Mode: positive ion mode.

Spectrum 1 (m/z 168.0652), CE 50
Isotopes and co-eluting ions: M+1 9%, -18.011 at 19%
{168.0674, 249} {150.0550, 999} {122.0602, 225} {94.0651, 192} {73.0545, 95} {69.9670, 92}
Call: C8H10NO3+; most likely C8H9NO3 as [M+H]+. No structure assigned. Likely class: Pyridines and derivatives. Confidence 0.99. Eluted at 4.2 min.
Candidates for C8H9NO3 [M+H]+, with the chance of each: Pyridoxal, Cc1ncc(CO)c(C=O)c1O 15% | none of these 85%

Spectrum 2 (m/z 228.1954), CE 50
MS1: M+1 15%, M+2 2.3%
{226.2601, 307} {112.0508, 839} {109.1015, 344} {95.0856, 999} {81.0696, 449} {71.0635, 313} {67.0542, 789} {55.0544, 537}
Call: Composition C13H26NO2+; not identified further. Confidence 1.00. Eluted at 4.2 min.

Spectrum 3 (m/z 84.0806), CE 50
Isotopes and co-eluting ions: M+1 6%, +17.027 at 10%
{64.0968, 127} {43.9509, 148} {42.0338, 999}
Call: Composition C5H10N+; not identified further. Possibly formed in the source. Confidence 1.00. Eluted at 4.2 min.

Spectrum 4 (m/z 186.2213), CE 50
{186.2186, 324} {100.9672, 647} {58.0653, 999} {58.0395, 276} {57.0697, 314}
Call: Composition C12H28N+; not identified further. Likely class: Organonitrogen compounds. Confidence 1.00. Eluted at 4.2 min.

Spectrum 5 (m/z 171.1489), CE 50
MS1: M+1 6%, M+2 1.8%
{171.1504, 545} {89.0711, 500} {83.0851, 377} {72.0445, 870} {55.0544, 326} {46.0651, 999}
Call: Best structure, with high confidence: 3-Cyclohexyl-1,1-dimethylurea, CN(C)C(=O)NC1CCCCC1 (C9H18N2O, [M+H]+). Likely class: Organic carbonic acids and derivatives. Confidence 0.92. Eluted at 4.2 min.
Candidates for C9H18N2O [M+H]+, with the chance of each: 3-Cyclohexyl-1,1-dimethylurea, CN(C)C(=O)NC1CCCCC1 92% | none of these 8%

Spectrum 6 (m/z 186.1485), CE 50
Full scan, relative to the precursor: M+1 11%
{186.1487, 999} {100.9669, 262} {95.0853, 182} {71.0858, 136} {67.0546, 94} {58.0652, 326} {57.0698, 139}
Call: Composition C10H20NO2+; not identified further. Confidence 1.00. Eluted at 4.2 min.

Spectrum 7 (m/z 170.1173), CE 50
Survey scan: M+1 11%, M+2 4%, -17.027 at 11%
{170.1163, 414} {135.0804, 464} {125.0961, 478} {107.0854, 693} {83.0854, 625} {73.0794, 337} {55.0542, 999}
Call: Composition C9H16NO2+; not identified further. Confidence 0.99. Eluted at 4.2 min.

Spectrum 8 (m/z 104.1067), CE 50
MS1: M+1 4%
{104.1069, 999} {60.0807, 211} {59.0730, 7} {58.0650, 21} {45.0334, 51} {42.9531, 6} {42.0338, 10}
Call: Composition C5H14NO+; not identified further. Confidence 1.00. Eluted at 4.2 min.

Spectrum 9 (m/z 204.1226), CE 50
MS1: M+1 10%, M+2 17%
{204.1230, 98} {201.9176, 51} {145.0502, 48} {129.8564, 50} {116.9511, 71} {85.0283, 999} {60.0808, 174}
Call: Composition C9H18NO4+; not identified further. Confidence 1.00. Eluted at 4.2 min.

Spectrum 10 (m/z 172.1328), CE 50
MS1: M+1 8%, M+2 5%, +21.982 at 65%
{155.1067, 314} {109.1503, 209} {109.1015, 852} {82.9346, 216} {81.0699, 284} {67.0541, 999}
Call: Composition C9H18NO2+; not identified further. Confidence 1.00. Eluted at 4.2 min.

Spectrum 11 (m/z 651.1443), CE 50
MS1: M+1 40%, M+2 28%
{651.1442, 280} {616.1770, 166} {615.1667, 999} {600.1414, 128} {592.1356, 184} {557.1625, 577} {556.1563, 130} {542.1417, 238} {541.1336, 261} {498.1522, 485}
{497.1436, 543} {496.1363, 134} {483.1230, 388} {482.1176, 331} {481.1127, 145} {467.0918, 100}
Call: No annotation. Eluted at 4.2 min.

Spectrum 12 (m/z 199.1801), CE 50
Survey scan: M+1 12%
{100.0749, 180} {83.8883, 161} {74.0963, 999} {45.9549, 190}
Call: Composition C11H23N2O+; not identified further. Likely class: Organic carbonic acids and derivatives. Confidence 0.94. Eluted at 4.2 min.
Candidates for C11H22N2O [M+H]+, with the chance of each: 3-cyclohexyl-1,1-diethylurea, CCN(CC)C(=O)NC1CCCCC1 37% | none of these 63%

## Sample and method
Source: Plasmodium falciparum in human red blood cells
Mass spectrometer: Thermo Orbitrap Exploris 240
Health: infected
Time: 12 h
Strain: PfD7-GFP
Material: red blood cells
Dose: 41 µM
Sample: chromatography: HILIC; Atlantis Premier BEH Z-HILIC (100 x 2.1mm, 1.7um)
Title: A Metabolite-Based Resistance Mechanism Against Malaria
